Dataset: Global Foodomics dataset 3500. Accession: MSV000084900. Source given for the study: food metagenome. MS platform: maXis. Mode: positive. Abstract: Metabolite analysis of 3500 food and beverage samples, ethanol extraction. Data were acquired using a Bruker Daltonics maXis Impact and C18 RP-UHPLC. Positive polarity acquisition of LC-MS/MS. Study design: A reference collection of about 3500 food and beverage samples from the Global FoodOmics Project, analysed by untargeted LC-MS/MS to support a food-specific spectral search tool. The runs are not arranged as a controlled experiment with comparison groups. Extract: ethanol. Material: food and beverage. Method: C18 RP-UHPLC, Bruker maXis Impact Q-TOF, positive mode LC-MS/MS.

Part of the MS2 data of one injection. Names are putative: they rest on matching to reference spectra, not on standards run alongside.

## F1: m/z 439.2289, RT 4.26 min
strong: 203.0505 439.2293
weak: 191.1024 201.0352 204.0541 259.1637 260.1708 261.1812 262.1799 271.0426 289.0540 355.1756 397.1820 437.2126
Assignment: C21H36NaO8+; most likely C21H36O8 as [M+Na]+. No structure assigned. Likely class: Prenol lipids. Confidence 0.96.
Assigned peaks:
m/z 191.1024 C10H16NaO2+
m/z 203.0505 C6H12NaO6+
m/z 259.1637 C15H24NaO2+
m/z 397.1820 C18H30NaO8+ loss of C3H6
m/z 439.2293 precursor

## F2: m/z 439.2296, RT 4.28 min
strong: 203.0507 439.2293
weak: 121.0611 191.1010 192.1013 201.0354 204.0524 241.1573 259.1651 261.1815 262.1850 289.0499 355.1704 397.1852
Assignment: C21H36NaO8+; most likely C21H36O8 as [M+Na]+. No structure assigned. Confidence 0.97.
Assigned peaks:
m/z 121.0611 C6H10NaO+
m/z 191.1010 C10H16NaO2+
m/z 259.1651 C15H24NaO2+
m/z 439.2293 precursor

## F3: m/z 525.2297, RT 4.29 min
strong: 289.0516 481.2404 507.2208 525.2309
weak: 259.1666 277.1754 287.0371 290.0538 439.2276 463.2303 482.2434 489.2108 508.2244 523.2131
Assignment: C24H38NaO11+; most likely C24H38O11 as [M+Na]+. No structure assigned. Confidence 0.94.
Assigned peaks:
m/z 481.2404 C23H38NaO9+ loss of CO2
m/z 525.2309 precursor

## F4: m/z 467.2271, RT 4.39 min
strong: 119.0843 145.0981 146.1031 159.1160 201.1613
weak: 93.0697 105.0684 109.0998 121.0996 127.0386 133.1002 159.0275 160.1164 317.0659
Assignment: The ion is C24H35O9+. Confidence 0.93.
Assigned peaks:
m/z 93.0697 C7H9+
m/z 105.0684 C8H9+
m/z 109.0998 C8H13+
m/z 119.0843 C9H11+
m/z 121.0996 C9H13+
m/z 127.0386 C6H7O3+
m/z 133.1002 C10H13+
m/z 145.0981 C11H13+
m/z 159.0275 C6H7O5+
m/z 159.1160 C12H15+
m/z 201.1613 C15H21+

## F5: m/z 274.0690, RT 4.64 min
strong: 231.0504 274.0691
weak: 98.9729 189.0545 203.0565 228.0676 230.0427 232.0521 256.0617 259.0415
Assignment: C14H12NO5+; most likely C14H11NO5 as [M+H]+. No structure assigned. Confidence 0.98.
Assigned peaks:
m/z 230.0427 C12H8NO4+ loss of C2H4O
m/z 274.0691 precursor

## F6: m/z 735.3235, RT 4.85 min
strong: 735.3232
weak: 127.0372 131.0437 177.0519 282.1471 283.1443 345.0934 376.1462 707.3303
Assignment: C37H44N8NaO7+; most likely C37H44N8O7 as [M+Na]+. No structure assigned. Another ion of the same compound would help confirm this. Confidence 0.91.
Assigned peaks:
m/z 127.0372 C6H7O3+
m/z 735.3232 precursor

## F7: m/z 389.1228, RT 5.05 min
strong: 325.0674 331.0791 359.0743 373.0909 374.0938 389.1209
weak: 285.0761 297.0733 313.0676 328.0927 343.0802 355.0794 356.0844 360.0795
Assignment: Level 3: C20H20O8 | [M+H]+ | Artemetin or isomer | c1c(-c2oc3cc(OC)c(OC)c(O)c3c(=O)c2OC)ccc(OC)c1OC.
Assigned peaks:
m/z 297.0733 C17H13O5+ loss of C3H8O3
m/z 313.0676 C17H13O6+ loss of C3H8O2
m/z 325.0674 C18H13O6+ loss of C2H8O2
m/z 331.0791 C17H15O7+ loss of C3H6O
m/z 343.0802 C18H15O7+ loss of C2H6O
m/z 355.0794 C19H15O7+ loss of CH6O
m/z 359.0743 C18H15O8+ loss of C2H6
m/z 373.0909 C19H17O8+ loss of CH4
m/z 389.1209 precursor

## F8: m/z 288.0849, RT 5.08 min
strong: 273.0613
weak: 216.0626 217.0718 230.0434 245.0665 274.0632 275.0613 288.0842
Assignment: C15H14NO5+; most likely C15H13NO5 as [M+H]+. No structure assigned. Confidence 1.00.
Assigned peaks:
m/z 230.0434 C12H8NO4+ loss of C3H6O
m/z 288.0842 precursor

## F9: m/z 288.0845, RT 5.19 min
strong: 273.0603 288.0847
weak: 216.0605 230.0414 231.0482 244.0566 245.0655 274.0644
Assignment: C15H14NO5+; most likely C15H13NO5 as [M+H]+. No structure assigned. Confidence 1.00.
Assigned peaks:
m/z 230.0414 C12H8NO4+ loss of C3H6O
m/z 288.0847 precursor

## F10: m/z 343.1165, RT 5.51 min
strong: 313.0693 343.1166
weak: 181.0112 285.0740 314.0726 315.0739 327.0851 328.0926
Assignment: 6-Demethoxytangeretin, C19H18O6, [M+H]+, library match (level 2). SMILES c1(=O)cc(-c2ccc(OC)cc2)oc2c(OC)c(OC)cc(OC)c12.
Assigned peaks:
m/z 181.0112 C8H5O5+
m/z 285.0740 C16H13O5+ loss of C3H6O
m/z 313.0693 C17H13O6+ loss of C2H6
m/z 327.0851 C18H15O6+ loss of CH4
m/z 343.1166 precursor

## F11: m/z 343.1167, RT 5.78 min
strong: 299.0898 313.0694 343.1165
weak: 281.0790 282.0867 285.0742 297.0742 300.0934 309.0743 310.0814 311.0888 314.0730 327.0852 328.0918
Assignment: [M+H]+ of Scutellarein tetramethyl ether (C19H18O6); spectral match. COc1ccc(-c2cc(=O)c3c(OC)c(OC)c(OC)cc3o2)cc1.
Assigned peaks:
m/z 281.0790 C17H13O4+ loss of C2H6O2
m/z 285.0742 C16H13O5+ loss of C3H6O
m/z 297.0742 C17H13O5+ loss of C2H6O
m/z 299.0898 C17H15O5+ loss of C2H4O
m/z 309.0743 C18H13O5+ loss of CH6O
m/z 311.0888 C18H15O5+ loss of CH4O
m/z 313.0694 C17H13O6+ loss of C2H6
m/z 327.0852 C18H15O6+ loss of CH4
m/z 343.1165 precursor

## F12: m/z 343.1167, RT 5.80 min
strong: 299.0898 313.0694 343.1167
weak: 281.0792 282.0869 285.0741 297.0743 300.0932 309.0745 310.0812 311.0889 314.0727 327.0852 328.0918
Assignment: [M+H]+, C19H18O6, COc1ccc(-c2cc(=O)c3c(OC)c(OC)c(OC)cc3o2)cc1, Scutellarein tetramethyl ether [level 2] Stereochemistry is not determined.
Assigned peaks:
m/z 281.0792 C17H13O4+ loss of C2H6O2
m/z 285.0741 C16H13O5+ loss of C3H6O
m/z 297.0743 C17H13O5+ loss of C2H6O
m/z 299.0898 C17H15O5+ loss of C2H4O
m/z 309.0745 C18H13O5+ loss of CH6O
m/z 311.0889 C18H15O5+ loss of CH4O
m/z 313.0694 C17H13O6+ loss of C2H6
m/z 327.0852 C18H15O6+ loss of CH4
m/z 343.1167 precursor
